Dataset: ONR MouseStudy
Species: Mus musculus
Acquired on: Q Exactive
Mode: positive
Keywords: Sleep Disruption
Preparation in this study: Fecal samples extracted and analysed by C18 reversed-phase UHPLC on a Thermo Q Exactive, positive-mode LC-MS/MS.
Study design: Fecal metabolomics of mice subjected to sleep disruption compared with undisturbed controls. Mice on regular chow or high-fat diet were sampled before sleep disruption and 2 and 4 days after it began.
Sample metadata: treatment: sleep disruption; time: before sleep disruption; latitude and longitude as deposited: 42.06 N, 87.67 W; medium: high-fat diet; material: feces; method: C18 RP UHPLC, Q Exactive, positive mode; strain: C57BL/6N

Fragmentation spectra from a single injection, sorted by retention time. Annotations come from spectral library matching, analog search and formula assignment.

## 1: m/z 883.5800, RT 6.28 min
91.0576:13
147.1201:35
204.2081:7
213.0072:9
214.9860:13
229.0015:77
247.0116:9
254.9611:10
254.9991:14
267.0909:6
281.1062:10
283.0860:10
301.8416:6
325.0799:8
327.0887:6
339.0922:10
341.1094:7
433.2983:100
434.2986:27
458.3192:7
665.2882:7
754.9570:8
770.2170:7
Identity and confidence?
Unknown.

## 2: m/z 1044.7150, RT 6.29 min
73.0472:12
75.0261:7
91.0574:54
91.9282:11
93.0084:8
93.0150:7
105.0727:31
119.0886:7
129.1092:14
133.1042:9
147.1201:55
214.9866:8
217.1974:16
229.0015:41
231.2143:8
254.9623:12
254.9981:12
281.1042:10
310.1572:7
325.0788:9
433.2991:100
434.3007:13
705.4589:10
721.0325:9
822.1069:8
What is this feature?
Unknown.

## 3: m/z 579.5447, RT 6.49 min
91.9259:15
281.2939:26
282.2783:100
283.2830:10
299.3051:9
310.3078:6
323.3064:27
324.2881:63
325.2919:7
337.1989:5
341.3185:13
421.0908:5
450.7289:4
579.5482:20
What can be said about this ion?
Likely formula C36H70N2O3 ([M+H]+, ion C36H71N2O3+). Likely class: Fatty Acyls.
Candidates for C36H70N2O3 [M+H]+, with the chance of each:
0.22 CCCCCCCCCCCCCCCC(=O)NCCN(C(C)=O)C(=O)CCCCCCCCCCCCCCC (in silico)
0.78 something else
Peak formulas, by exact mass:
281.2939: C18H37N2+
282.2783: C18H36NO+
299.3051: C18H39N2O+
310.3078: C20H40NO+
323.3064: C20H39N2O+
324.2881: C20H38NO2+
341.3185: C20H41N2O2+
579.5482: C36H71N2O3+ precursor

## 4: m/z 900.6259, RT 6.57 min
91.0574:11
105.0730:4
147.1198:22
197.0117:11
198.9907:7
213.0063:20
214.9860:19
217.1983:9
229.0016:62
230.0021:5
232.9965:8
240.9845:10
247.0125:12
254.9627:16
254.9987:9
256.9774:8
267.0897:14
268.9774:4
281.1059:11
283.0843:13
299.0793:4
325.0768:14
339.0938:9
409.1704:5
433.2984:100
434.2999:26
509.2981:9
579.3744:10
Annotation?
No annotation.

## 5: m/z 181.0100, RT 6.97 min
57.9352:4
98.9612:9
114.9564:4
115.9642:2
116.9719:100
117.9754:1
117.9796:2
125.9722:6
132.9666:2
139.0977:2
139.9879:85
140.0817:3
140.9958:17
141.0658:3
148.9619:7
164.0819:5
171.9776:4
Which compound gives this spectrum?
Unassigned.

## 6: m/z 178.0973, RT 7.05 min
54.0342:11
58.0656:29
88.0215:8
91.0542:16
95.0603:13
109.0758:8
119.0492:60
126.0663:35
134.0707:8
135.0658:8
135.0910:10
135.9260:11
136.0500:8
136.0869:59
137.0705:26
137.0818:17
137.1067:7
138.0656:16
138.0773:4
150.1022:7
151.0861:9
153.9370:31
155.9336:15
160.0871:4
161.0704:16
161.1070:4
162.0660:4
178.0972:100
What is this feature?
The ion is C9H12N3O+.
Peak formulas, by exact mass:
54.0342: C3H4N+ (loss of C6H8N2O)
58.0656: C3H8N+ (loss of C6H4N2O)
91.0542: C7H7+ (loss of C2H5N3O)
95.0603: C5H7N2+ (loss of C4H5NO)
109.0758: C6H9N2+ (loss of C3H3NO)
119.0492: C8H7O+ (loss of CH5N3)
126.0663: C5H8N3O+ (loss of C4H4)
134.0707: C7H8N3+ (loss of C2H4O)
135.0910: C8H11N2+ (loss of HNCO)
136.0500: C6H6N3O+ (loss of C3H6)
136.0869: C7H10N3+ (loss of C2H2O)
137.0705: C7H9N2O+ (loss of C2H3N)
138.0656: C6H8N3O+ (loss of C3H4)
150.1022: C8H12N3+ (loss of CO)
151.0861: C8H11N2O+ (loss of HCN)
160.0871: C9H10N3+ (loss of H2O)
161.0704: C9H9N2O+ (loss of NH3)
162.0660: C8H8N3O+ (loss of CH4)
178.0972: C9H12N3O+ precursor

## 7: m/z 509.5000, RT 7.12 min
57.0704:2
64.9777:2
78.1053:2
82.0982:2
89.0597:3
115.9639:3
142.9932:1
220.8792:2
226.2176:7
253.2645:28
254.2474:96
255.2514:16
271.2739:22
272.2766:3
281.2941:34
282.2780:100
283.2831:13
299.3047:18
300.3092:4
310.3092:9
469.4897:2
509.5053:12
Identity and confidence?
Likely formula C32H64N2O2 ([M+H]+, ion C32H65N2O2+).
Candidates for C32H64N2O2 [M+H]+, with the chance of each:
0.57 N-[2-(tetradecanoylamino)ethyl]hexadecanamide, CCCCCCCCCCCCCCCC(=O)NCCNC(=O)CCCCCCCCCCCCC
0.43 something else
Peak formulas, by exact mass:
226.2176: C14H28NO+
253.2645: C16H33N2+
254.2474: C16H32NO+
271.2739: C16H35N2O+
281.2941: C18H37N2+
282.2780: C18H36NO+
299.3047: C18H39N2O+
310.3092: C20H40NO+ (loss of C12H25NO)
509.5053: C32H65N2O2+ precursor

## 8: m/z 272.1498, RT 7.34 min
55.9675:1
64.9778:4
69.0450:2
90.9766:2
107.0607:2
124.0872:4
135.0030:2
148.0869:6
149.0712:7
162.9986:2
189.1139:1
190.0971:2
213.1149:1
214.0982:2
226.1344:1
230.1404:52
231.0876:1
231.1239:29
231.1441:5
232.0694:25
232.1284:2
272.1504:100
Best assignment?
No confident match or formula.

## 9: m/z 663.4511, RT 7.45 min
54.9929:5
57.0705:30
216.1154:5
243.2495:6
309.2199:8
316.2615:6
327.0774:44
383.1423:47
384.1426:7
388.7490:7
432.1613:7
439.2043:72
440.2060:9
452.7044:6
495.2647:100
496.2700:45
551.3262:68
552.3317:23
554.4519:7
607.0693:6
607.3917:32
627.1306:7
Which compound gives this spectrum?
Formula C42H63O4P, ion [M+H]+. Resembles Tris(2,4-di-tert-butylphenyl)phosphate (CC(C)(C)c1ccc(OP(=O)(Oc2ccc(C(C)(C)C)cc2C(C)(C)C)Oc2ccc(C(C)(C)C)cc2C(C)(C)C)c(C(C)(C)C)c1) but not peak for peak; possibly an isomer. Compound class: Organic acids and derivatives > Organic phosphoric acids and derivatives.
Peak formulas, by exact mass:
327.0774: C18H16O4P+
383.1423: C22H24O4P+
439.2043: C26H32O4P+
495.2647: C30H40O4P+ (loss of C12H24)
551.3262: C34H48O4P+ (loss of C8H16)
607.3917: C38H56O4P+ (loss of C4H8)

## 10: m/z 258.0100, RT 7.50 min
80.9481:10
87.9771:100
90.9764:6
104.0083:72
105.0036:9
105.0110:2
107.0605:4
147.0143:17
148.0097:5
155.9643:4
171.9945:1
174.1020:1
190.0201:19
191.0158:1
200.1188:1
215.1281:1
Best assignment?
No annotation.

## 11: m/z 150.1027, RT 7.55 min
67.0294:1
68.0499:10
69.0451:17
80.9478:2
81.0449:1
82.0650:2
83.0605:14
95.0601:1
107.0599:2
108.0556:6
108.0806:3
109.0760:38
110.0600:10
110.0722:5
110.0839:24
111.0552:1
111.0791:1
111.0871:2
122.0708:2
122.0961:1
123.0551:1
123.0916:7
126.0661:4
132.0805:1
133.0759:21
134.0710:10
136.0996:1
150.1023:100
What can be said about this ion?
The ion is C8H12N3+.
Peak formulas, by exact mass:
68.0499: C4H6N+ (loss of C4H6N2)
69.0451: C3H5N2+ (loss of C5H7N)
82.0650: C5H8N+ (loss of C3H4N2)
83.0605: C4H7N2+ (loss of C4H5N)
107.0599: C6H7N2+ (loss of C2H5N)
108.0556: C5H6N3+ (loss of C3H6)
108.0806: C7H10N+ (loss of CH2N2)
109.0760: C6H9N2+ (loss of C2H3N)
110.0722: C5H8N3+ (loss of C3H4)
122.0708: C6H8N3+ (loss of C2H4)
123.0916: C7H11N2+ (loss of HCN)
133.0759: C8H9N2+ (loss of NH3)
134.0710: C7H8N3+ (loss of CH4)
150.1023: C8H12N3+ precursor

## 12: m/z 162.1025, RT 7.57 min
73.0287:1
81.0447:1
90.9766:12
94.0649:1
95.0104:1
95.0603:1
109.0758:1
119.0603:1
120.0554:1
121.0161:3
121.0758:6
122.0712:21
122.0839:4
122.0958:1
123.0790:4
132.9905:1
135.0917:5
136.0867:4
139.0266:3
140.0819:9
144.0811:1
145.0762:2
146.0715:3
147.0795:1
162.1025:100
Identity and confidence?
The ion is C9H12N3+.
Peak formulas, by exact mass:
94.0649: C6H8N+ (loss of C3H4N2)
119.0603: C7H7N2+ (loss of C2H5N)
121.0758: C7H9N2+ (loss of C2H3N)
122.0712: C6H8N3+ (loss of C3H4)
122.0958: C8H12N+ (loss of CN2)
135.0917: C8H11N2+ (loss of HCN)
136.0867: C7H10N3+ (loss of C2H2)
145.0762: C9H9N2+ (loss of NH3)
146.0715: C8H8N3+ (loss of CH4)
162.1025: C9H12N3+ precursor

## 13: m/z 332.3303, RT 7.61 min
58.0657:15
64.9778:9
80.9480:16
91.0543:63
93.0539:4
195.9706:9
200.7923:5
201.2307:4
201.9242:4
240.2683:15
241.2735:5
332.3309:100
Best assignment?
[M]+ of C23H42N: Benzyl-dimethyl-tetradecylammonium, CCCCCCCCCCCCCC[N+](C)(C)Cc1ccccc1, or an isomer much like it. Likely class: Benzene and substituted derivatives.
Candidates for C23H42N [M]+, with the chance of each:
0.97 Benzyl-dimethyl-tetradecylammonium, CCCCCCCCCCCCCC[N+](C)(C)Cc1ccccc1
0.03 something else
Peak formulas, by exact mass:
58.0657: C3H8N+
91.0543: C7H7+
240.2683: C16H34N+ (loss of C7H8)
332.3309: C23H42N+ precursor

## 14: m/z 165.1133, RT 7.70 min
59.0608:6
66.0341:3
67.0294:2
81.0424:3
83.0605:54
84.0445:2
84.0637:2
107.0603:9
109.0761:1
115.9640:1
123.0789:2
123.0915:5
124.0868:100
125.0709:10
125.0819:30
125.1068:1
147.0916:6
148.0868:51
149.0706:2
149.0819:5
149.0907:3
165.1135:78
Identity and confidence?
The ion is C8H13N4+.
Peak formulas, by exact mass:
59.0608: C2H7N2+ (loss of C6H6N2)
83.0605: C4H7N2+ (loss of C4H6N2)
107.0603: C6H7N2+ (loss of C2H6N2)
123.0915: C7H11N2+ (loss of CH2N2)
124.0868: C6H10N3+ (loss of C2H3N)
125.0819: C5H9N4+ (loss of C3H4)
148.0868: C8H10N3+ (loss of NH3)
149.0819: C7H9N4+ (loss of CH4)
165.1135: C8H13N4+ precursor

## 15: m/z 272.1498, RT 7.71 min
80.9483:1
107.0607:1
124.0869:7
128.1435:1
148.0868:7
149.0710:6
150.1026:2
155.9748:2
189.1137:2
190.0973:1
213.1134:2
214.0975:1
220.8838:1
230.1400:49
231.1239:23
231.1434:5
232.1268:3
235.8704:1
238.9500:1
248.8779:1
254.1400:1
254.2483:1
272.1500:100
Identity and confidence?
The ion is C14H18N5O+. This ion alone may not settle the call.
Peak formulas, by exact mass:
124.0869: C6H10N3+ (loss of C8H8N2O)
148.0868: C8H10N3+ (loss of C6H8N2O)
149.0710: C8H9N2O+ (loss of C6H9N3)
189.1137: C10H13N4+ (loss of C4H5NO)
213.1134: C12H13N4+ (loss of C2H5NO)
230.1400: C12H16N5+ (loss of C2H2O)
231.1239: C12H15N4O+ (loss of C2H3N)
272.1500: C14H18N5O+ precursor
